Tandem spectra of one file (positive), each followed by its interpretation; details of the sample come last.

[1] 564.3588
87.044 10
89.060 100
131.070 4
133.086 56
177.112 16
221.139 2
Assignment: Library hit: dodecaethylene glycol; C24H50O13; [M+NH4]+; OCCOCCOCCOCCOCCOCCOCCOCCOCCOCCOCCOCCO. Observed at 178 s.
Peaks:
- 221.139 = C10H21O5+ (piece *CCOCCOCCOCCOCCO)
- 177.112 = C8H17O4+ (piece *CCOCCOCCOCCO)
- 133.086 = C6H13O3+ (piece *CCOCCOCCO)
- 131.070 = C6H11O3+
- 89.060 = C4H9O2+ (piece *CCOCCO)
- 87.044 = C4H7O2+

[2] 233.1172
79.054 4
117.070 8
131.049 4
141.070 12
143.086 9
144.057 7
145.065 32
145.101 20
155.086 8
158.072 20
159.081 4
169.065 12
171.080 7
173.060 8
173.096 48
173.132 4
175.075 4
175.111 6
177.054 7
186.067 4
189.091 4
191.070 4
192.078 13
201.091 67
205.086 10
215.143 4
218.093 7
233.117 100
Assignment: Ion formula C14H17O3+; adduct and structure open. Observed at 178 s.
Peaks:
- 233.117 = C14H17O3+ precursor
- 205.086 = C12H13O3+ (loss of C2H4)
- 201.091 = C13H13O2+ (loss of CH4O)
- 192.078 = C11H12O3+•
- 191.070 = C11H11O3+ (loss of C3H6)
- 189.091 = C12H13O2+ (loss of C2H4O)
- 177.054 = C10H9O3+ (loss of C4H8)
- 175.111 = C12H15O+ (loss of C2H2O2)
- 175.075 = C11H11O2+ (loss of C3H6O)
- 173.096 = C12H13O+ (loss of C2H4O2)
- 173.060 = C11H9O2+ (loss of C3H8O)
- 171.080 = C12H11O+ (loss of C2H6O2)
- 169.065 = C12H9O+ (loss of C2H8O2)
- 159.081 = C11H11O+ (loss of C3H6O2)
- 158.072 = C11H10O+•
- 155.086 = C12H11+ (loss of C2H6O3)
- 145.101 = C11H13+ (loss of C3H4O3)
- 145.065 = C10H9O+ (loss of C4H8O2)
- 144.057 = C10H8O+•
- 143.086 = C11H11+ (loss of C3H6O3)
- 141.070 = C11H9+ (loss of C3H8O3)
- 131.049 = C9H7O+ (loss of C5H10O2)
- 117.070 = C9H9+ (loss of C5H8O3)
- 79.054 = C6H7+ (loss of C8H10O3)

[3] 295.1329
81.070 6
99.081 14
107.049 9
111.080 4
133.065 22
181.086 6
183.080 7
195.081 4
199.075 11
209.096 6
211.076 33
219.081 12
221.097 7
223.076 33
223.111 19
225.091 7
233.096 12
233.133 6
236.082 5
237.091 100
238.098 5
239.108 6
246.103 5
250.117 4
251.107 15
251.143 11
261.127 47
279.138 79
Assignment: Ion formula C19H19O3+; adduct and structure open. Observed at 179 s.
Peaks:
- 251.143 = C18H19O+ (loss of CO2)
- 251.107 = C17H15O2+ (loss of C2H4O)
- 237.091 = C16H13O2+ (loss of C3H6O)
- 233.133 = C18H17+ (loss of CH2O3)
- 233.096 = C17H13O+ (loss of C2H6O2)
- 225.091 = C15H13O2+ (loss of C4H6O)
- 223.111 = C16H15O+ (loss of C3H4O2)
- 223.076 = C15H11O2+ (loss of C4H8O)
- 221.097 = C16H13O+ (loss of C3H6O2)
- 219.081 = C16H11O+ (loss of C3H8O2)
- 211.076 = C14H11O2+ (loss of C5H8O)
- 209.096 = C15H13O+ (loss of C4H6O2)
- 199.075 = C13H11O2+ (loss of C6H8O)
- 183.080 = C13H11O+ (loss of C6H8O2)
- 181.086 = C10H13O3+ (loss of C9H6)
- 133.065 = C9H9O+ (loss of C10H10O2)
- 107.049 = C7H7O+ (loss of C12H12O2)
- 99.081 = C6H11O+ (loss of C13H8O2)
- 81.070 = C6H9+

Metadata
Instrument: Q Exactive
Run type: blank
Method: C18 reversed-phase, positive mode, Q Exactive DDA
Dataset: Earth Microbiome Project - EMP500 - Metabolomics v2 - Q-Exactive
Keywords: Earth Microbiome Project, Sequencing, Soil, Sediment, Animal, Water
